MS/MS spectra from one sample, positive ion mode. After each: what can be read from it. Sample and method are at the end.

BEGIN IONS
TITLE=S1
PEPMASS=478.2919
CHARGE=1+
306.278 100 C20H36NO+
337.273 85 C21H37O3+
338.279 19
478.293 18 precursor
307.279 13
476.336 4
339.278 3
476.292 3
475.336 3
184.074 2
123.118 2
245.224 2
END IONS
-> Level 3: LPE 18:2 | C23H44NO7P | [M+H]+. The chain is known only by its carbons and double bonds. tR 7.0 min.

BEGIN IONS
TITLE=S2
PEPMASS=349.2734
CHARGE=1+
331.264 100 C22H35O2+ (H2O lost)
349.273 34 precursor
332.268 21
303.263 19
334.310 10
304.266 9
119.087 8
177.126 8
179.145 7
347.307 7
121.105 7
157.102 6 C12H13+
313.255 6
79.053 6
259.201 6
334.262 6
338.192 6
165.133 5
END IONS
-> Composition C22H37O3+; not identified further. tR 7.0 min.

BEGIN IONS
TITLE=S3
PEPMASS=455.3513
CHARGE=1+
455.352 100 precursor
437.341 61 C30H45O2+ (H2O lost)
261.184 35 C17H25O2+
289.215 26 C19H29O2+
419.333 24 C30H43O+ (2 H2O lost)
135.117 22 C10H15+
189.162 15
121.101 14 C9H13+
453.283 13
201.165 13
207.172 11
95.087 10
217.168 10
123.117 10 C9H15+
193.159 10 C13H21O+
191.176 9
159.117 9 C12H15+
147.113 8
END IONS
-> Composition C30H47O3+; not identified further. Likely class: Prenol lipids. tR 7.0 min.

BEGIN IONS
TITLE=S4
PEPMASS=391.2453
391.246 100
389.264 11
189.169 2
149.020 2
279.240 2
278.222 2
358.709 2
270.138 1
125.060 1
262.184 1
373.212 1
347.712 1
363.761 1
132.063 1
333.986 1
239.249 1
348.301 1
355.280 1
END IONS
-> Unassigned. tR 7.1 min.

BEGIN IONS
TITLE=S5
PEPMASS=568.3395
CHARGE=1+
184.074 100 C5H15NO4P+
568.338 48 precursor
313.275 6 C19H37O3+
185.080 5
566.322 3
565.345 3
566.378 3
86.097 2
155.014 2
383.261 2
550.331 2
471.111 2
507.256 2
END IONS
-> Composition C30H51NO7P+; not identified further. Likely class: Glycerophospholipids. tR 7.1 min.

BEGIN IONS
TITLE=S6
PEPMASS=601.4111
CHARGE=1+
601.410 100 precursor
203.179 71 C15H23+
191.180 46 C14H23+
189.164 16 C14H21+
583.401 14 C36H55O6+ (H2O lost)
204.186 14
393.351 12 C29H45+
599.402 9
394.351 8
133.102 8 C10H13+
147.116 7
192.179 7
411.242 6
123.118 6
149.131 6 C11H17+
393.220 6
119.084 6
175.150 6
END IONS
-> Composition C36H57O7+; not identified further. Likely class: Prenol lipids. tR 7.2 min.

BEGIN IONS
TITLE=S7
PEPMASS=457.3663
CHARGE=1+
457.365 100 precursor
439.357 41 C30H47O2+ (H2O lost)
282.281 24
421.346 21 C30H45O+ (2 H2O lost)
135.116 20 C10H15+
283.285 16
219.174 15 C15H23O+
263.202 14 C17H27O2+
95.085 14 C7H11+
175.149 13 C13H19+
203.179 13 C15H23+
440.360 13
189.164 13 C14H21+
121.100 12
163.148 12 C12H19+
149.132 11 C11H17+
201.163 11 C15H21+
161.132 9 C12H17+
END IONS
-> Ion C30H49O3+, likely [M+H]+ of C30H48O3; structure open. tR 7.2 min.

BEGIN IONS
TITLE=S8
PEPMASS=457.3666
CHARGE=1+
457.367 100 precursor
439.356 34 C30H47O2+ (H2O lost)
189.163 16 C14H21+
135.116 14 C10H15+
421.348 14
95.086 14 C7H11+
149.133 13 C11H17+
245.190 12 C17H25O+
175.149 12 C13H19+
121.102 12 C9H13+
219.174 11 C15H23O+
133.101 11 C10H13+
263.200 11 C17H27O2+
163.150 9
440.358 9
201.164 9 C15H21+
159.117 9 C12H15+
119.085 9 C9H11+
END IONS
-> Level 3: related to the [M+H]+ ion of Soyaspongenol C, CC1(C)C=CC2(C)CCC3(C)C(=CCC4C5(C)CCC(O)C(C)(CO)C5CCC43C)C2C1, with +O (+15.9949 Da). Likely C30H48O3, observed as [M+H]+. The formula is firmer than the structure. tR 7.2 min.

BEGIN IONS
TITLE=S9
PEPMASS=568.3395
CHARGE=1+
568.338 100 precursor
184.074 91 C5H15NO4P+
104.107 20 C5H14NO+
566.319 7
124.999 6 C2H6O4P+
86.098 5
507.246 4
550.318 4
258.111 3
185.082 2
105.112 2
END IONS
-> [M+H]+ of LPC 22:6, C30H50NO7P (rule-based lipid annotation). tR 7.2 min.

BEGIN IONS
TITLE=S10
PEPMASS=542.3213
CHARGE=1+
542.321 100 precursor
184.073 51
483.248 49 C23H41NaO7P+ (C3H9N lost)
104.107 35 C5H14NO+
484.250 12
337.273 8
539.314 8
539.818 7
146.981 6 C2H5NaO4P+
86.095 4
185.074 4
124.999 4
526.328 3
540.317 3
483.191 2
130.084 2
540.425 2
105.112 2
END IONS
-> Composition C26H50NNaO7P+; not identified further. Likely class: Glycerophospholipids. tR 7.3 min.

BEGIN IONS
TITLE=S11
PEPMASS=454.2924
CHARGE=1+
313.273 100 C19H37O3+
314.277 16
282.277 12
454.292 10 precursor
439.357 6
421.345 4
109.101 3
123.116 3
95.084 3
173.132 2
135.117 2
149.134 2
END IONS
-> Level 3: LPE 16:0 | C21H44NO7P | [M+H]+. tR 7.3 min.

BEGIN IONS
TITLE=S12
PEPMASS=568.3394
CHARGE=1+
568.340 100 precursor
184.073 66 C5H15NO4P+
104.107 22 C5H14NO+
125.000 7 C2H6O4P+
566.326 4
185.078 3
166.065 3 C12H8N+
86.096 3 C5H12N+
550.330 2
313.270 2
258.104 2
507.253 2
565.343 1
END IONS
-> Lipid: LPC 22:6 (C30H50NO7P, [M+H]+). tR 7.3 min.

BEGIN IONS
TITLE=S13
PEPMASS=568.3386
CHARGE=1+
568.341 100 precursor
184.073 96 C5H15NO4P+
104.107 24 C5H14NO+
313.274 20 C19H37O3+
185.075 9
86.097 6 C5H12N+
550.331 6 C30H49NO6P+ (H2O lost)
566.305 5
173.021 4 C3H10O6P+
566.403 4
124.999 4
520.344 4
566.342 4
555.292 3
385.267 3
269.100 3
225.128 3
133.102 3
END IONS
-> LPC 22:6, C30H50NO7P, [M+H]+; lysophosphatidylcholine by its class-specific fragments. tR 7.3 min.

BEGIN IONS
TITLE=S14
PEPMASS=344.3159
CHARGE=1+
344.316 100 precursor
300.290 35 C18H38NO2+ (C2H4O lost)
282.280 20 C18H36NO+ (C2H6O2 lost)
301.294 7
88.075 6 C4H10NO+
283.282 4
270.281 2 C17H36NO+ (C3H6O2 lost)
252.268 2 C17H34N+ (C3H8O3 lost)
326.305 2 C20H40NO2+ (H2O lost)
264.270 2 C18H34N+ (C2H8O3 lost)
254.284 1
327.307 1
308.297 1
265.256 1
END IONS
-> Ion C20H42NO3+, likely [M+H]+ of C20H41NO3; structure open. tR 7.3 min.
Candidates for C20H41NO3 [M+H]+, with the chance of each: 4-(hydroxymethyl)-2-methyl-6-tetradecyl-1,3-oxazinan-5-ol, CCCCCCCCCCCCCCC1OC(C)NC(CO)C1O, p=0.10 | not listed, p=0.90

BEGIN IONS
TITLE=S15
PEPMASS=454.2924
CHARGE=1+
313.274 100 C19H37O3+
314.276 16
282.279 10 C18H36NO+
454.288 9 precursor
439.359 5
95.084 3
421.352 3
189.167 3
163.150 3
219.173 3
201.163 3
85.102 2
135.116 2
173.132 2
315.278 2
452.274 2
109.101 2
257.248 2
END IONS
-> [M+H]+ of LPE 16:0, C21H44NO7P (rule-based lipid annotation). tR 7.3 min.

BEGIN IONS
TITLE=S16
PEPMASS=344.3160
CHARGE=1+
344.316 100 precursor
300.290 35 C18H38NO2+ (C2H4O lost)
282.280 18 C18H36NO+ (C2H6O2 lost)
301.292 7
88.075 5 C4H10NO+
283.283 4
270.278 2 C17H36NO+ (C3H6O2 lost)
264.268 2 C18H34N+ (C2H8O3 lost)
252.267 2
254.284 1
326.304 1
308.294 1
END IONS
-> Ion C20H42NO3+, likely [M+H]+ of C20H41NO3; structure open. tR 7.3 min.
Candidates for C20H41NO3 [M+H]+, with the chance of each: 4-(hydroxymethyl)-2-methyl-6-tetradecyl-1,3-oxazinan-5-ol, CCCCCCCCCCCCCCC1OC(C)NC(CO)C1O, p=0.10 | not listed, p=0.90

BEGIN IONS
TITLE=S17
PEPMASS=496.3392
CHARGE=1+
184.073 100 C5H15NO4P+
496.339 57 precursor
124.999 5 C2H6O4P+
185.078 5
313.274 4 C19H37O3+
86.096 2
END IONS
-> Composition C24H51NO7P+; not identified further. Likely class: Glycerophospholipids. tR 7.4 min.

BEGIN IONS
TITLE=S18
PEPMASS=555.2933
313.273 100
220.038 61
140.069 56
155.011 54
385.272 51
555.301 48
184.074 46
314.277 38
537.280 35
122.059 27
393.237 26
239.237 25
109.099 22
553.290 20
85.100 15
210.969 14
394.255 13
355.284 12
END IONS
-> No confident match or formula. tR 7.4 min.

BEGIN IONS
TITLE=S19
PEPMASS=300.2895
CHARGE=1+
300.289 100 precursor
282.278 18 C18H36NO+ (H2O lost)
270.277 8
264.271 3
283.288 2
254.287 2
81.066 2
252.274 2
193.122 2
255.206 2
218.142 1
107.092 1
160.091 1
141.173 1
237.222 1 C16H29O+ (C2H9NO lost)
282.235 1
256.178 1
284.119 1
END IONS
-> Composition C18H38NO2+; not identified further. tR 7.4 min.

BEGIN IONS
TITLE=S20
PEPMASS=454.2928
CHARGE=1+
313.274 100 C19H37O3+
454.293 90 precursor
436.282 27 C21H43NO6P+ (H2O lost)
314.277 16
282.279 11 C18H36NO+
393.239 8 C19H38O6P+ (C2H7NO lost)
437.286 6
216.063 4
END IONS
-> [M+H]+ of LPE 16:0, C21H44NO7P (rule-based lipid annotation). tR 7.4 min.

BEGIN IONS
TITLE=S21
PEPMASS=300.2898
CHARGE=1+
300.290 100 precursor
270.278 20 C17H36NO+ (CH2O lost)
282.280 16 C18H36NO+ (H2O lost)
252.267 4 C17H34N+ (CH4O2 lost)
153.062 4
254.284 3 C17H36N+ (CH2O2 lost)
283.280 3
212.151 3
257.230 3
149.131 3
267.127 3
284.293 3
122.106 2
216.196 2 C12H26NO2+ (C6H12 lost)
81.070 2 C6H9+
147.113 2
110.095 2
240.246 2
END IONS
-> Composition C18H38NO2+; not identified further. tR 7.4 min.

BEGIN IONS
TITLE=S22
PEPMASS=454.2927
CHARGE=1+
313.274 100 C19H37O3+
454.293 94 precursor
436.282 29 C21H43NO6P+ (H2O lost)
314.277 17
282.281 10 C18H36NO+
393.240 7 C19H38O6P+ (C2H7NO lost)
216.063 5 C5H15NO6P+
437.286 4
155.011 3
END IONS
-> LPE 16:0, C21H44NO7P, [M+H]+; lysophosphatidylethanolamine by its class-specific fragments. tR 7.5 min.

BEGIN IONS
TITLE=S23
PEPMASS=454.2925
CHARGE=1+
313.274 100 C19H37O3+
454.293 89 precursor
436.283 29 C21H43NO6P+ (H2O lost)
314.278 17
282.280 10 C18H36NO+
393.240 5 C19H38O6P+ (C2H7NO lost)
216.063 5 C5H15NO6P+
437.287 4
155.011 3
END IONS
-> [M+H]+ of LPE 16:0, C21H44NO7P (rule-based lipid annotation). tR 7.5 min.

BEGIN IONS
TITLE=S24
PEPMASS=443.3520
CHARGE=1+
425.343 100 C29H45O2+ (H2O lost)
443.349 79 precursor
177.165 29 C13H21+
133.101 24 C10H13+
426.344 23
407.330 20 C29H43O+ (2 H2O lost)
249.186 19 C16H25O2+
231.174 18 C16H23O+
121.101 18 C9H13+
203.180 18 C15H23+
175.148 18 C13H19+
147.117 16 C11H15+
189.164 15 C14H21+
119.086 14 C9H11+
161.132 14 C12H17+
173.131 13
135.116 13 C10H15+
149.134 13
END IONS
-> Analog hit: ChenoDeoxyCholic acid | CC(CCC(=O)O)C1CCC2C3C(O)CC4CC(O)CCC4(C)C3CCC12C | [M+H-H2O]+ | delta +68.0626 | +C5H8. Ion formula C29H47O3+. The scaffold is a hypothesis. tR 7.5 min.

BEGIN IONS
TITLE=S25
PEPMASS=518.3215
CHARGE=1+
518.322 100 precursor
459.248 60 C21H41NaO7P+ (C3H9N lost)
104.106 26 C5H14NO+
184.074 20
460.251 14
146.983 10 C2H5NaO4P+
313.272 9 C19H37O3+
515.319 7
86.095 5
516.319 5
105.109 4
515.817 4
125.000 3
498.342 3
516.372 3
479.316 2 C24H48O7P+ (H2NNa lost)
496.342 2
415.220 2
END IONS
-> Lipid LPC 16:0 (C24H50NO7P, [M+Na]+); chains and positions are not fixed. tR 7.5 min.

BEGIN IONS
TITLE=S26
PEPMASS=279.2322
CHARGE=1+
279.231 100 precursor
95.086 39 C7H11+
81.070 29 C6H9+
209.154 13 C13H21O2+ (C5H10 lost)
123.118 12 C9H15+
107.085 7 C8H11+
151.152 6
124.125 5
223.171 5
243.209 5
261.225 5
268.900 5
149.143 5
177.124 5
177.170 5
173.134 5
149.095 4
135.117 4 C10H15+
END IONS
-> Composition C18H31O2+; not identified further. tR 7.6 min.

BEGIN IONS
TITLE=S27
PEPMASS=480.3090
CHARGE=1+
308.295 100 C20H38NO+
339.290 84 C21H39O3+
340.290 21
309.299 11
478.293 7
337.271 5
478.363 5
135.118 5 C10H15+
341.294 4
308.245 4
421.352 3
135.080 3
159.113 3
157.097 3
425.336 3
160.128 3
310.298 3
477.278 3
END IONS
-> LPE 18:1, C23H46NO7P, [M+H]+; lysophosphatidylethanolamine by its class-specific fragments. tR 7.6 min.

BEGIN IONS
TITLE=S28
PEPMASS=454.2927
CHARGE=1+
313.274 100 C19H37O3+
454.292 87 precursor
314.275 25
189.163 22 C14H21+
436.281 21 C21H43NO6P+ (H2O lost)
437.344 20
409.344 19
201.162 15
282.280 15 C18H36NO+
203.180 12 C15H23+
111.080 12 C7H11O+
452.421 12
163.149 11
155.009 10
393.240 9 C19H38O6P+ (C2H7NO lost)
133.102 9 C10H13+
173.021 9 C3H10O6P+
121.102 8 C9H13+
END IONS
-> LPE 16:0, C21H44NO7P, [M+H]+; lysophosphatidylethanolamine by its class-specific fragments. tR 7.6 min.

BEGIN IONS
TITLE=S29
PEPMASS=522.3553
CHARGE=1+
184.074 100 C5H15NO4P+
522.356 70 precursor
124.998 6
185.077 4
339.290 4
104.108 4
519.323 3
520.332 3
END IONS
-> [M+H]+ of LPC 18:1, C26H52NO7P (rule-based lipid annotation). tR 7.6 min.

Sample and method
Sample origin: Mus musculus
Mass spectrometer: maXis
Material: feces
Strain: FVB
Antibiotics: none
Time: 2-3 months
Treatment: normal chow diet
Extract: ethanol-water (9:1)
Method: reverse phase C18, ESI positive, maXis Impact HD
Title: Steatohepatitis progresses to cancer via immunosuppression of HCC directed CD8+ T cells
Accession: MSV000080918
